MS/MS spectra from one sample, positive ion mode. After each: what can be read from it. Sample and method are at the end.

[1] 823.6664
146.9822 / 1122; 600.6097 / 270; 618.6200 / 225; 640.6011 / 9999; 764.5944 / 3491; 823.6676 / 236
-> Ion C46H93N2NaO6P+, likely [M+Na]+ of C46H93N2O6P; structure open. Class: Sphingolipids. Retention 1420 s.
Peaks:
- 146.9822: C2H5NaO4P+
- 640.6011: C41H79NNaO2+ loss of C5H14NO4P
- 764.5944: C43H84NNaO6P+ loss of C3H9N
- 823.6676: precursor

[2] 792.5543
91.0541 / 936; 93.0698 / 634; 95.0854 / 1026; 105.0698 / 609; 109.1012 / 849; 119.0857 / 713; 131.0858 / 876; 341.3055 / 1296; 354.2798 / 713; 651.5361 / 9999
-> phosphatidylethanolamine; PE 40:6; C45H78NO8P; [M+H]+. Retention 1226 s.
Peaks:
- 91.0541: C7H7+
- 93.0698: C7H9+
- 95.0854: C7H11+
- 105.0698: C8H9+
- 109.1012: C8H13+
- 119.0857: C9H11+
- 131.0858: C10H11+
- 341.3055: C21H41O3+
- 354.2798: C24H36NO+
- 651.5361: C43H71O4+ loss of C2H8NO4P

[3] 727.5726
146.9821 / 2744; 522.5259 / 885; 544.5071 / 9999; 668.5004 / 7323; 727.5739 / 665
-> Ion C39H81N2NaO6P+, likely [M+Na]+ of C39H81N2O6P; structure open. Class: Sphingolipids. Retention 1134 s.
Peaks:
- 146.9821: C2H5NaO4P+
- 522.5259: C34H68NO2+
- 544.5071: C34H67NNaO2+ loss of C5H14NO4P
- 668.5004: C36H72NNaO6P+ loss of C3H9N
- 727.5739: precursor

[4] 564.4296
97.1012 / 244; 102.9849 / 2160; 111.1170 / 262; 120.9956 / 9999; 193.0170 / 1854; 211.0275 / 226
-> Composition C30H62NO6S+; not identified further. Retention 998 s.
Peaks:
- 102.9849: C3H3O2S+
- 120.9956: C3H5O3S+
- 193.0170: C6H9O5S+

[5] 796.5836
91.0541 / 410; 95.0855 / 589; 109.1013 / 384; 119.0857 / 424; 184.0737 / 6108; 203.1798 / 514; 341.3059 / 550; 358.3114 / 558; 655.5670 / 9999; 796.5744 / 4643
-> Composition C45H83NO8P+; not identified further. Class: Glycerophospholipids. Retention 1318 s.
Peaks:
- 91.0541: C7H7+
- 95.0855: C7H11+
- 119.0857: C9H11+
- 184.0737: C5H15NO4P+
- 203.1798: C15H23+
- 341.3059: C21H41O3+
- 358.3114: C24H40NO+
- 655.5670: C43H75O4+ loss of C2H8NO4P

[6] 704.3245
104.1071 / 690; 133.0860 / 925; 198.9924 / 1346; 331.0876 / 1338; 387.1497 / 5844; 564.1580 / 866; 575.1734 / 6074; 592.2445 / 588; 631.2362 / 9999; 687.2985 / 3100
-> Level 4: C28H52N5O12P | [M+Na]+. Retention 592 s.
Peaks:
- 104.1071: C5H14NO+
- 133.0860: C6H13O3+
- 575.1734: C20H33N4NaO12P+ loss of C8H19N
- 631.2362: C24H41N4NaO12P+ loss of C4H11N
- 687.2985: C28H49N4NaO12P+ loss of NH3

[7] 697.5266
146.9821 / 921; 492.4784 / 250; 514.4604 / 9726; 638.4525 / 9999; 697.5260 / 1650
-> [M+Na]+ of SM 32:1;O2, C37H75N2O6P. Retention 952 s.
Peaks:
- 146.9821: C2H5NaO4P+
- 514.4604: C32H61NNaO2+ loss of C5H14NO4P
- 638.4525: C34H66NNaO6P+ loss of C3H9N
- 697.5260: precursor

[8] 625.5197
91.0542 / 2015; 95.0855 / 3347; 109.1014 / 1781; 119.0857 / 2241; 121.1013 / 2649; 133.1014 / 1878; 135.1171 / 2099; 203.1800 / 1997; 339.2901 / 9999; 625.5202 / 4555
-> Ion C41H69O4+, likely [M+H-H2O]+ of C41H70O5; structure open. Class: Glycerolipids. Retention 899 s.
Peaks:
- 91.0542: C7H7+
- 95.0855: C7H11+
- 109.1014: C8H13+
- 119.0857: C9H11+
- 121.1013: C9H13+
- 133.1014: C10H13+
- 135.1171: C10H15+
- 203.1800: C15H23+
- 339.2901: C21H39O3+
- 625.5202: precursor

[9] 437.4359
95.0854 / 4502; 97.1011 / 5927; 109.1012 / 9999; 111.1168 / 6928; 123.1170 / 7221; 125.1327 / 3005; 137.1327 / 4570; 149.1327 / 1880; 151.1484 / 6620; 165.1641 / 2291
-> Composition C29H57O2+; not identified further. Retention 766 s.
Peaks:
- 95.0854: C7H11+
- 97.1011: C7H13+
- 109.1012: C8H13+
- 111.1168: C8H15+
- 123.1170: C9H15+
- 125.1327: C9H17+
- 137.1327: C10H17+
- 149.1327: C11H17+
- 151.1484: C11H19+
- 165.1641: C12H21+

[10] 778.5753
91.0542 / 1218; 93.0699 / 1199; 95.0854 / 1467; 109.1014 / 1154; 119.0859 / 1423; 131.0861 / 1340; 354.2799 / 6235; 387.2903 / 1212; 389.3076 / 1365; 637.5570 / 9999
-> Ion C45H81NO7P+, likely [M+H]+ of C45H80NO7P; structure open. Class: Glycerophospholipids. Retention 1294 s.
Peaks:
- 91.0542: C7H7+
- 93.0699: C7H9+
- 95.0854: C7H11+
- 109.1014: C8H13+
- 119.0859: C9H11+
- 131.0861: C10H11+
- 354.2799: C24H36NO+
- 387.2903: C25H39O3+
- 637.5570: C43H73O3+ loss of C2H8NO4P

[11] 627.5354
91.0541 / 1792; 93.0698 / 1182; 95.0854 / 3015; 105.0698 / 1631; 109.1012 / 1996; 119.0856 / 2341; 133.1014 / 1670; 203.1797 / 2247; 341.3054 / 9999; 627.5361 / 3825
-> Composition C41H71O4+; not identified further. Class: Glycerolipids. Retention 1014 s.
Peaks:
- 91.0541: C7H7+
- 93.0698: C7H9+
- 95.0854: C7H11+
- 105.0698: C8H9+
- 109.1012: C8H13+
- 119.0856: C9H11+
- 133.1014: C10H13+
- 203.1797: C15H23+
- 341.3054: C21H41O3+
- 627.5361: precursor

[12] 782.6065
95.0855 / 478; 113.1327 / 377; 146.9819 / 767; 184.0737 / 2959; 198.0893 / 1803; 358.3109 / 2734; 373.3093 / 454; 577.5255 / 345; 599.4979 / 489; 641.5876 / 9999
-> Composition C45H85NO7P+; not identified further. Class: Glycerophospholipids. Retention 1367 s.
Peaks:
- 95.0855: C7H11+
- 184.0737: C5H15NO4P+
- 198.0893: C6H17NO4P+
- 358.3109: C24H40NO+
- 641.5876: C43H77O3+ loss of C2H8NO4P

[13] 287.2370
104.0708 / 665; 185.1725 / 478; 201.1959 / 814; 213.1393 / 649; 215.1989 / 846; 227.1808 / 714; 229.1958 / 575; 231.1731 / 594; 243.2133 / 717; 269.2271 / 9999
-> Composition C20H31O+; not identified further. Retention 403 s.
Peaks:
- 227.1808: C17H23+ loss of C3H8O
- 229.1958: C17H25+ loss of C3H6O
- 269.2271: C20H29+ loss of H2O
Possible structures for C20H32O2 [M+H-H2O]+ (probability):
- 0.17 Drostanolone, CC1CC2(C)C(CCC3C4CCC(O)C4(C)CCC32)CC1=O
- 0.83 something else

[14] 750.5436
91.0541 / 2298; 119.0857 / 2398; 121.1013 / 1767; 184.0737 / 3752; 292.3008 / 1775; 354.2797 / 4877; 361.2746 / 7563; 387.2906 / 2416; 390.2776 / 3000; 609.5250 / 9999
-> Composition C43H77NO7P+; not identified further. Class: Glycerophospholipids. Retention 1192 s.
Peaks:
- 91.0541: C7H7+
- 119.0857: C9H11+
- 121.1013: C9H13+
- 184.0737: C5H15NO4P+
- 292.3008: C20H38N+
- 354.2797: C24H36NO+
- 361.2746: C23H37O3+
- 387.2906: C25H39O3+
- 390.2776: C20H41NO4P+
- 609.5250: C41H69O3+ loss of C2H8NO4P

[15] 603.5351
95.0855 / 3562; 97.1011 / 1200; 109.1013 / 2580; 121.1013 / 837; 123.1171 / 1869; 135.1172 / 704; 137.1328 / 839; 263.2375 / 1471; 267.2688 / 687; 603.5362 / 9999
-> Ion C39H71O4+, likely [M+H-H2O]+ of C39H72O5; structure open. Class: Glycerolipids. Retention 1019 s.
Peaks:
- 95.0855: C7H11+
- 97.1011: C7H13+
- 109.1013: C8H13+
- 121.1013: C9H13+
- 123.1171: C9H15+
- 135.1172: C10H15+
- 137.1328: C10H17+
- 263.2375: C18H31O+
- 267.2688: C18H35O+
- 603.5362: precursor

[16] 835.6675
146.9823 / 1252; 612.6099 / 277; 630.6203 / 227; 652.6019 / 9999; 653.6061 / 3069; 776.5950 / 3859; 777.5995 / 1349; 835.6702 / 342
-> Ion C47H93N2NaO6P+, likely [M+Na]+ of C47H93N2O6P; structure open. Class: Sphingolipids. Retention 1380 s.
Peaks:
- 146.9823: C2H5NaO4P+
- 776.5950: C44H84NNaO6P+ loss of C3H9N
- 835.6702: precursor

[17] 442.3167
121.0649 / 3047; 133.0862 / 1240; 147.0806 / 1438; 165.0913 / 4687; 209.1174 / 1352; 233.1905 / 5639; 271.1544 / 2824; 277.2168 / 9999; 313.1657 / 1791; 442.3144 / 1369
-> Ion C24H44NO6+, likely [M+NH4]+ of C24H40O6; structure open. Class: Benzene and substituted derivatives. Retention 401 s.
Peaks:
- 121.0649: C8H9O+
- 147.0806: C10H11O+
- 165.0913: C10H13O2+
- 209.1174: C12H17O3+
- 233.1905: C16H25O+
- 271.1544: C14H23O5+ loss of C10H21NO
- 277.2168: C18H29O2+ loss of C6H15NO4
- 313.1657: C16H25O6+ loss of C8H19N
- 442.3144: precursor

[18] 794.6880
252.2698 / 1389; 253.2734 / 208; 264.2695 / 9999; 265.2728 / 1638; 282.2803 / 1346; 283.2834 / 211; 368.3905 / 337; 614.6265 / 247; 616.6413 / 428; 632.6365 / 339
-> Ion C48H92NO7+, likely [M+H-H2O]+ of C48H93NO8; structure open. Class: Sphingolipids. Retention 1454 s.
Peaks:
- 252.2698: C17H34N+
- 264.2695: C18H34N+
- 282.2803: C18H36NO+
- 616.6413: C42H82NO+ loss of C6H10O6

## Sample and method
Source: Homo sapiens
Acquired on: LTQ Velos ETD
Sample metadata: method: lipidomics LC-MS/MS positive mode; clinical group: reference population (no known metabolic disease); material: cerebrospinal fluid
Data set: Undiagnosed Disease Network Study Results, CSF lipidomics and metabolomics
